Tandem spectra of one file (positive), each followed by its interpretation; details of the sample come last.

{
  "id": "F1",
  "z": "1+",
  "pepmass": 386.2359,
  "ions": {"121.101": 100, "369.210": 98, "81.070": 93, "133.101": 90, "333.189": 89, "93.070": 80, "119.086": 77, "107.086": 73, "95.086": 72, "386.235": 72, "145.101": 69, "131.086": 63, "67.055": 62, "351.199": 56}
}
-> Composition C20H36NO4S+; not identified further. RT 4.6 min.
Fragment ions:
- 386.235 C20H36NO4S+ (precursor)
- 369.210 C20H33O4S+ (NH3 lost)
- 351.199 C20H31O3S+ (H2O + NH3 lost)
- 333.189 C20H29O2S+ (2 H2O + NH3 lost)
- 145.101 C11H13+
- 133.101 C10H13+
- 131.086 C10H11+
- 121.101 C9H13+
- 119.086 C9H11+
- 107.086 C8H11+
- 95.086 C7H11+
- 93.070 C7H9+
- 81.070 C6H9+
- 67.055 C5H7+

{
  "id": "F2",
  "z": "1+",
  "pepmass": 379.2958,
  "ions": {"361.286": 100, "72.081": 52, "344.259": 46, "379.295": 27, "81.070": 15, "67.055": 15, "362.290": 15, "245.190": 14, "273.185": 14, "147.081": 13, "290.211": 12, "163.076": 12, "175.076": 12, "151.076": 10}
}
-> Likely formula C22H38N2O3 ([M+H]+, ion C22H39N2O3+). RT 4.6 min.
Fragment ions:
- 379.295 C22H39N2O3+ (precursor)
- 361.286 C22H37N2O2+ (H2O lost)
- 344.259 C22H34NO2+ (H2O + NH3 lost)
- 290.211 C18H28NO2+ (C4H11NO lost)
- 245.190 C17H25O+
- 175.076 C11H11O2+
- 163.076 C10H11O2+
- 151.076 C9H11O2+
- 147.081 C10H11O+
- 81.070 C6H9+
- 72.081 C4H10N+
- 67.055 C5H7+

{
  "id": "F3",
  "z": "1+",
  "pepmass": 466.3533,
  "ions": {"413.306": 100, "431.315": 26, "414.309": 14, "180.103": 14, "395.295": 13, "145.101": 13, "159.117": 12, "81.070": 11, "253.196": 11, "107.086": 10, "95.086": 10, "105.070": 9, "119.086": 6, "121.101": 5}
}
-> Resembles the [M+NH4]+ spectrum of ChenoDeoxyCholic acid (CC(CCC(=O)O)C1CCC2C3C(O)CC4CC(O)CCC4(C)C3CCC12C, m/z 410.3265); the precursor differs by +C3H4O. (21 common, 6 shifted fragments) So [M+NH4]+ of C27H44O5. The link is tentative. RT 4.6 min.
Fragment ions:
- 431.315 C27H43O4+ (H2O + NH3 lost)
- 413.306 C27H41O3+ (2 H2O + NH3 lost)
- 395.295 C27H39O2+ (H9NO3 lost)
- 159.117 C12H15+
- 145.101 C11H13+
- 121.101 C9H13+
- 119.086 C9H11+
- 107.086 C8H11+
- 105.070 C8H9+
- 95.086 C7H11+
- 81.070 C6H9+

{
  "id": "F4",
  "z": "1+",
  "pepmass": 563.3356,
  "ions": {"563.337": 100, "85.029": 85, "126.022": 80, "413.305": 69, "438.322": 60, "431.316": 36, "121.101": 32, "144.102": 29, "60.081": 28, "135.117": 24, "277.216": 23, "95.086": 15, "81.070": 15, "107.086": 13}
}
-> Likely formula C27H50N2O8S ([M+H]+, ion C27H51N2O8S+). RT 4.6 min.
Structure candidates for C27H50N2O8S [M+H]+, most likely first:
- C[N+](C)(C)CC(CC(=O)[O-])OC(=O)CCCCCCCC=CCCCCCCCC(=O)NCCS(=O)(=O)O (in silico): 19%
- none of these: 81%
Fragment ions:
- 563.337 C27H51N2O8S+ (precursor)
- 438.322 C25H44NO5+
- 277.216 C18H29O2+
- 144.102 C7H14NO2+
- 135.117 C10H15+
- 126.022 C2H8NO3S+
- 121.101 C9H13+
- 107.086 C8H11+
- 95.086 C7H11+
- 85.029 C4H5O2+
- 81.070 C6H9+
- 60.081 C3H10N+

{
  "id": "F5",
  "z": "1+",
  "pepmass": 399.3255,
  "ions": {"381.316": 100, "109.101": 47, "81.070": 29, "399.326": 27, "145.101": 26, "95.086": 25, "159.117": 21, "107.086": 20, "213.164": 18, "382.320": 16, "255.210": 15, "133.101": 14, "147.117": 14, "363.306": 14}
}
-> Composition C27H43O2+; not identified further. Likely class: Steroids and steroid derivatives. RT 4.6 min.
Fragment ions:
- 399.326 C27H43O2+ (precursor)
- 381.316 C27H41O+ (H2O lost)
- 363.306 C27H39+ (2 H2O lost)
- 255.210 C19H27+
- 213.164 C16H21+
- 159.117 C12H15+
- 147.117 C11H15+
- 145.101 C11H13+
- 133.101 C10H13+
- 109.101 C8H13+
- 107.086 C8H11+
- 95.086 C7H11+
- 81.070 C6H9+

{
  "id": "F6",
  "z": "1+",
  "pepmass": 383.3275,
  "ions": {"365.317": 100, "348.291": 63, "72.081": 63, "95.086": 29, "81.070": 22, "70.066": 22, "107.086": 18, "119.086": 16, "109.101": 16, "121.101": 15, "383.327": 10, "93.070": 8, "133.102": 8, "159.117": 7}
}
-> Likely formula C22H42N2O3 ([M+H]+, ion C22H43N2O3+). RT 4.6 min.
Fragment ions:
- 383.327 C22H43N2O3+ (precursor)
- 365.317 C22H41N2O2+ (H2O lost)
- 348.291 C22H38NO2+ (H2O + NH3 lost)
- 159.117 C12H15+
- 133.102 C10H13+
- 121.101 C9H13+
- 119.086 C9H11+
- 109.101 C8H13+
- 107.086 C8H11+
- 95.086 C7H11+
- 93.070 C7H9+
- 81.070 C6H9+
- 72.081 C4H10N+
- 70.066 C4H8N+

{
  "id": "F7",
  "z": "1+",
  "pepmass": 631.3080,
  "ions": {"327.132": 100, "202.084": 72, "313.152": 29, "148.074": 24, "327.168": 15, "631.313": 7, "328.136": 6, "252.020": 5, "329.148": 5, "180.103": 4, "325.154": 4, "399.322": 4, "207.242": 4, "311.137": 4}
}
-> Not annotated. RT 4.6 min.

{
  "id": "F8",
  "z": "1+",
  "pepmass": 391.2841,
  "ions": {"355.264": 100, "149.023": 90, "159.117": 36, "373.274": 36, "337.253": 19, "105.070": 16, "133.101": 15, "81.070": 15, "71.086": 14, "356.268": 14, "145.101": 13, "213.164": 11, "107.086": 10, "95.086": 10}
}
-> Composition C24H39O4+; not identified further. Likely class: Steroids and steroid derivatives. RT 4.7 min.
Fragment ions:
- 373.274 C24H37O3+ (H2O lost)
- 355.264 C24H35O2+ (2 H2O lost)
- 337.253 C24H33O+ (3 H2O lost)
- 213.164 C16H21+
- 159.117 C12H15+
- 149.023 C8H5O3+
- 145.101 C11H13+
- 133.101 C10H13+
- 107.086 C8H11+
- 105.070 C8H9+
- 95.086 C7H11+
- 81.070 C6H9+
- 71.086 C5H11+

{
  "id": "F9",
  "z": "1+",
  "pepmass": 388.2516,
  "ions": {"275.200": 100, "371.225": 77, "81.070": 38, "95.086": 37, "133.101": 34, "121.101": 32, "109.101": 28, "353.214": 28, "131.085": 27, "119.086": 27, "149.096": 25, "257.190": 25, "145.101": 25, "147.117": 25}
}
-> Best ion formula, uncertain: C20H38NO4S+. RT 4.8 min.
Fragment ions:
- 371.225 C20H35O4S+ (NH3 lost)
- 353.214 C20H33O3S+ (H2O + NH3 lost)
- 275.200 C18H27O2+
- 257.190 C18H25O+
- 149.096 C10H13O+
- 147.117 C11H15+
- 145.101 C11H13+
- 133.101 C10H13+
- 131.085 C10H11+
- 121.101 C9H13+
- 119.086 C9H11+
- 109.101 C8H13+
- 95.086 C7H11+
- 81.070 C6H9+

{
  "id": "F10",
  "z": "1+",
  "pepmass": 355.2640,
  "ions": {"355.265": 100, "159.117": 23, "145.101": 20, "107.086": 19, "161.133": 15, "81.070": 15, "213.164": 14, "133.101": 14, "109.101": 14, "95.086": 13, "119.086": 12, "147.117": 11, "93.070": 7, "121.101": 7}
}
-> Composition C24H35O2+; not identified further. Likely class: Steroids and steroid derivatives. RT 4.8 min.
Fragment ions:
- 355.265 C24H35O2+ (precursor)
- 213.164 C16H21+
- 161.133 C12H17+
- 159.117 C12H15+
- 147.117 C11H15+
- 145.101 C11H13+
- 133.101 C10H13+
- 121.101 C9H13+
- 119.086 C9H11+
- 109.101 C8H13+
- 107.086 C8H11+
- 95.086 C7H11+
- 93.070 C7H9+
- 81.070 C6H9+

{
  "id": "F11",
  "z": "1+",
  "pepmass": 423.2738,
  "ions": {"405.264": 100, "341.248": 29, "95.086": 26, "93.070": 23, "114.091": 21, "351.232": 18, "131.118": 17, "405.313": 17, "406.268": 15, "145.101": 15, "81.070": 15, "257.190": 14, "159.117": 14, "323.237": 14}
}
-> Composition C24H39O6+; not identified further. RT 4.8 min.
Fragment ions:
- 405.264 C24H37O5+ (H2O lost)
- 351.232 C24H31O2+ (H8O4 lost)
- 341.248 C23H33O2+ (CH6O4 lost)
- 323.237 C23H31O+
- 257.190 C18H25O+
- 159.117 C12H15+
- 145.101 C11H13+
- 95.086 C7H11+
- 93.070 C7H9+
- 81.070 C6H9+

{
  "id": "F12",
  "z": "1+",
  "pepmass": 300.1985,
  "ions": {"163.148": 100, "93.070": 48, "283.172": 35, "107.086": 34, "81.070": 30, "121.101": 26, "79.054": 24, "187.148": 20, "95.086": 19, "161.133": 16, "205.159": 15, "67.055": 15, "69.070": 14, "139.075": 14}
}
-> Composition C16H30NO2S+; not identified further. RT 4.8 min.
Fragment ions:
- 283.172 C16H27O2S+ (NH3 lost)
- 205.159 C14H21O+ (C2H9NOS lost)
- 187.148 C14H19+
- 163.148 C12H19+
- 161.133 C12H17+
- 139.075 C8H11O2+
- 121.101 C9H13+
- 107.086 C8H11+
- 95.086 C7H11+
- 93.070 C7H9+
- 81.070 C6H9+
- 79.054 C6H7+
- 69.070 C5H9+
- 67.055 C5H7+

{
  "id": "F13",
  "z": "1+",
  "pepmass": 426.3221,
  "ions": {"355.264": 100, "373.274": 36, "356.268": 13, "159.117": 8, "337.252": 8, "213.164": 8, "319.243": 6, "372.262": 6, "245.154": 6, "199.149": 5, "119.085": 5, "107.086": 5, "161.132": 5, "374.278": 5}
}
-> cholic acid, C24H40O5, [M+NH4]+, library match (level 2). SMILES CC(CCC(=O)O)C1CCC2C3C(O)CC4CC(O)CCC4(C)C3CC(O)C12C Stereochemistry is not determined. (Steroids and steroid derivatives). RT 4.9 min.
Fragment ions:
- 373.274 C24H37O3+ (2 H2O + NH3 lost)
- 355.264 C24H35O2+ (H9NO3 lost)
- 337.252 C24H33O+ (H11NO4 lost)
- 213.164 C16H21+
- 199.149 C15H19+
- 161.132 C12H17+
- 159.117 C12H15+
- 119.085 C9H11+
- 107.086 C8H11+

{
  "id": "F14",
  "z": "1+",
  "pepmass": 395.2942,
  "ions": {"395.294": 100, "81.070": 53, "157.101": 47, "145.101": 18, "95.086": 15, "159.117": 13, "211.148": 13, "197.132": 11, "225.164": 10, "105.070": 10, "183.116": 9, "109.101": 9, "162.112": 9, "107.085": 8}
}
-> Composition C27H39O2+; not identified further. Likely class: Steroids and steroid derivatives. RT 5.0 min.
Fragment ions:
- 395.294 C27H39O2+ (precursor)
- 225.164 C17H21+
- 211.148 C16H19+
- 197.132 C15H17+
- 183.116 C14H15+
- 159.117 C12H15+
- 157.101 C12H13+
- 145.101 C11H13+
- 109.101 C8H13+
- 107.085 C8H11+
- 105.070 C8H9+
- 95.086 C7H11+
- 81.070 C6H9+

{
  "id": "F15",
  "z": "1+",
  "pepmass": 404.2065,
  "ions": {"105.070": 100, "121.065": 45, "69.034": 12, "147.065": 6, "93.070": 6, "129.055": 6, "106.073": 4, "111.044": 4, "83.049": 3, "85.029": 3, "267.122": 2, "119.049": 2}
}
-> Likely formula C22H26O6 ([M+NH4]+, ion C22H30NO6+). RT 5.0 min.
Structure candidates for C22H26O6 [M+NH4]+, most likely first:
- Cc1ccc(C2OC3COC(c4ccc(C)cc4)OC3C(C(O)CO)O2)cc1: 47%
- Cc1ccc(C2OCC(C(O)C(O)C3COC(c4ccc(C)cc4)O3)O2)cc1: 9%
- Cc1ccccc1C1OC2COC(c3ccccc3C)OC2C(C(O)CO)O1: 4%
- Cc1ccc(C2OCC(C3OC(c4ccc(C)cc4)OC3C(O)CO)O2)cc1: 3%
- none of these: 37%
Fragment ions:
- 147.065 C6H11O4+
- 129.055 C6H9O3+
- 121.065 C8H9O+
- 105.070 C8H9+
- 93.070 C7H9+
- 69.034 C4H5O+

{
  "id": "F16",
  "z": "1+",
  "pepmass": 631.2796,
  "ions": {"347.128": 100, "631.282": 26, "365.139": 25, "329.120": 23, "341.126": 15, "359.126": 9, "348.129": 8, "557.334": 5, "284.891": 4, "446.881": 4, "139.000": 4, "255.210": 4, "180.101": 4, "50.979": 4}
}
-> Not annotated. RT 5.1 min.

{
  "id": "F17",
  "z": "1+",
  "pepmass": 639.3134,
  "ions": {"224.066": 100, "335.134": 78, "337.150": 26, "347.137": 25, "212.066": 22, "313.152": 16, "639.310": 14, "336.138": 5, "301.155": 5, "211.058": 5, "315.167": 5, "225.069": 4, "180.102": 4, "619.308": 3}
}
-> Not annotated. RT 5.1 min.

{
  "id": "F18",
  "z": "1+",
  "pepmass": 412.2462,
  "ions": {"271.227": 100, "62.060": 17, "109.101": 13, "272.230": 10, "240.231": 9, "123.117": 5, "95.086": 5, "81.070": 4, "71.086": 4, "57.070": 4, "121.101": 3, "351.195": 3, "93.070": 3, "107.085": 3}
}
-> Fragments are those of a lysophosphatidylethanolamine. Mass fits LPE 13:0, C18H38NO7P, as [M+H]+. The spectrum gives chain length, not branching or attachment site. RT 5.2 min.
Fragment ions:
- 271.227 C16H31O3+
- 240.231 C15H30NO+
- 123.117 C9H15+
- 109.101 C8H13+
- 95.086 C7H11+
- 81.070 C6H9+
- 71.086 C5H11+
- 62.060 C2H8NO+
- 57.070 C4H9+

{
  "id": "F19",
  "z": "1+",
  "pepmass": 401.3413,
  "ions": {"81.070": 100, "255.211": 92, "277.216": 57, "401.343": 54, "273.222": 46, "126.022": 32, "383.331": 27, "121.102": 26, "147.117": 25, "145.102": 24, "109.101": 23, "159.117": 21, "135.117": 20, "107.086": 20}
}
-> Composition C27H45O2+; not identified further. Likely class: Steroids and steroid derivatives. RT 5.2 min.
Fragment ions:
- 401.343 C27H45O2+ (precursor)
- 383.331 C27H43O+ (H2O lost)
- 277.216 C18H29O2+
- 273.222 C19H29O+
- 255.211 C19H27+
- 159.117 C12H15+
- 147.117 C11H15+
- 145.102 C11H13+
- 135.117 C10H15+
- 121.102 C9H13+
- 109.101 C8H13+
- 107.086 C8H11+
- 81.070 C6H9+

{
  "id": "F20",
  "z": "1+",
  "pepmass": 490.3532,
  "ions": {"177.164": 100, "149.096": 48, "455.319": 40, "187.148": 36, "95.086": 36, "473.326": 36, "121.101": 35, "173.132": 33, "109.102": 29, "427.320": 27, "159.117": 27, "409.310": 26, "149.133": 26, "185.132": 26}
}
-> Likely formula C29H44O5 ([M+NH4]+, ion C29H48NO5+). RT 5.2 min.
Fragment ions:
- 473.326 C29H45O5+ (NH3 lost)
- 427.320 C28H43O3+ (CH5NO2 lost)
- 409.310 C28H41O2+ (CH7NO3 lost)
- 187.148 C14H19+
- 185.132 C14H17+
- 177.164 C13H21+
- 173.132 C13H17+
- 159.117 C12H15+
- 149.133 C11H17+
- 149.096 C10H13O+
- 121.101 C9H13+
- 109.102 C8H13+
- 95.086 C7H11+
